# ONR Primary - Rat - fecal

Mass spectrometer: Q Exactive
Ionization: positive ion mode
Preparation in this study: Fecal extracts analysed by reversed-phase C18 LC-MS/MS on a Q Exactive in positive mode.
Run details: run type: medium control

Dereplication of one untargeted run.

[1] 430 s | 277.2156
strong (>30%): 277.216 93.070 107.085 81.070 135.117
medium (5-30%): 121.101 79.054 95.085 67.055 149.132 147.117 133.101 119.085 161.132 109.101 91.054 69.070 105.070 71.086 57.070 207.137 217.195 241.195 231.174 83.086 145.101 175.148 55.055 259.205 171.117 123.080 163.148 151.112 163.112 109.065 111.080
Ion formula C18H29O2+; adduct and structure open.
Annotated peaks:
  277.216 precursor
  259.205 C18H27O+ loss of H2O
  241.195 C18H25+ loss of 2 H2O
  231.174 C16H23O+ loss of C2H6O
  217.195 C16H25+ loss of C2H4O2
  207.137 C13H19O2+ loss of C5H10
  175.148 C13H19+ loss of C5H10O2
  163.148 C12H19+ loss of C6H10O2
  163.112 C11H15O+ loss of C7H14O
  161.132 C12H17+ loss of C6H12O2
  151.112 C10H15O+ loss of C8H14O
  149.132 C11H17+ loss of C7H12O2
  147.117 C11H15+ loss of C7H14O2
  145.101 C11H13+ loss of C7H16O2
  135.117 C10H15+ loss of C8H14O2
  133.101 C10H13+ loss of C8H16O2
  123.080 C8H11O+ loss of C10H18O
  121.101 C9H13+ loss of C9H16O2
  119.085 C9H11+ loss of C9H18O2
  111.080 C7H11O+ loss of C11H18O
  109.101 C8H13+ loss of C10H16O2
  109.065 C7H9O+ loss of C11H20O
  107.085 C8H11+ loss of C10H18O2
  105.070 C8H9+ loss of C10H20O2
  95.085 C7H11+ loss of C11H18O2
  93.070 C7H9+ loss of C11H20O2
  91.054 C7H7+ loss of C11H22O2
  83.086 C6H11+ loss of C12H18O2
  81.070 C6H9+ loss of C12H20O2
  79.054 C6H7+ loss of C12H22O2
  71.086 C5H11+
  69.070 C5H9+
  67.055 C5H7+
  57.070 C4H9+
  55.055 C4H7+

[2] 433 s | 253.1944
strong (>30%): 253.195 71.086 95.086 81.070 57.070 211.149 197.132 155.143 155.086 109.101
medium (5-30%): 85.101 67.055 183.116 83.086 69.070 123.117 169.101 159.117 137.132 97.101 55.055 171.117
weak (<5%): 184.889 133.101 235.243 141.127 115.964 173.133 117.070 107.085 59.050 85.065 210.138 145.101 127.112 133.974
Ion formula C19H25+; adduct and structure open.
Annotated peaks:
  253.195 precursor
  211.149 C16H19+ loss of C3H6
  197.132 C15H17+ loss of C4H8
  183.116 C14H15+ loss of C5H10
  173.133 C13H17+ loss of C6H8
  171.117 C13H15+ loss of C6H10
  169.101 C13H13+ loss of C6H12
  159.117 C12H15+ loss of C7H10
  155.086 C12H11+ loss of C7H14
  145.101 C11H13+ loss of C8H12
  137.132 C10H17+ loss of C9H8
  133.101 C10H13+ loss of C9H12
  123.117 C9H15+ loss of C10H10
  117.070 C9H9+ loss of C10H16
  109.101 C8H13+ loss of C11H12
  107.085 C8H11+ loss of C11H14
  97.101 C7H13+ loss of C12H12
  95.086 C7H11+ loss of C12H14
  85.101 C6H13+ loss of C13H12
  83.086 C6H11+ loss of C13H14
  81.070 C6H9+ loss of C13H16
  71.086 C5H11+ loss of C14H14
  69.070 C5H9+ loss of C14H16
  67.055 C5H7+ loss of C14H18
  57.070 C4H9+ loss of C15H16
  55.055 C4H7+ loss of C15H18

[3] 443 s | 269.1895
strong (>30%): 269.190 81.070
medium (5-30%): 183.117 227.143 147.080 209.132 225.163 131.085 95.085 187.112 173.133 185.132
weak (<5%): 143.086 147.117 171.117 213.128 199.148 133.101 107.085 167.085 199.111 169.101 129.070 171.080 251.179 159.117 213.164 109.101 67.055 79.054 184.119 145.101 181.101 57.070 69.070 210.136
Ion formula C19H25O+; adduct and structure open.
Annotated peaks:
  269.190 precursor
  251.179 C19H23+ loss of H2O
  227.143 C16H19O+ loss of C3H6
  225.163 C17H21+ loss of C2H4O
  213.164 C16H21+ loss of C3H4O
  213.128 C15H17O+ loss of C4H8
  209.132 C16H17+ loss of C3H8O
  199.148 C15H19+ loss of C4H6O
  199.111 C14H15O+ loss of C5H10
  187.112 C13H15O+ loss of C6H10
  185.132 C14H17+ loss of C5H8O
  183.117 C14H15+ loss of C5H10O
  181.101 C14H13+ loss of C5H12O
  173.133 C13H17+ loss of C6H8O
  171.117 C13H15+ loss of C6H10O
  171.080 C12H11O+ loss of C7H14
  169.101 C13H13+ loss of C6H12O
  167.085 C13H11+ loss of C6H14O
  159.117 C12H15+ loss of C7H10O
  147.117 C11H15+ loss of C8H10O
  147.080 C10H11O+ loss of C9H14
  145.101 C11H13+ loss of C8H12O
  143.086 C11H11+ loss of C8H14O
  133.101 C10H13+ loss of C9H12O
  131.085 C10H11+ loss of C9H14O
  129.070 C10H9+ loss of C9H16O
  109.101 C8H13+ loss of C11H12O
  107.085 C8H11+ loss of C11H14O
  95.085 C7H11+ loss of C12H14O
  81.070 C6H9+ loss of C13H16O
  79.054 C6H7+ loss of C13H18O
  69.070 C5H9+
  67.055 C5H7+
  57.070 C4H9+
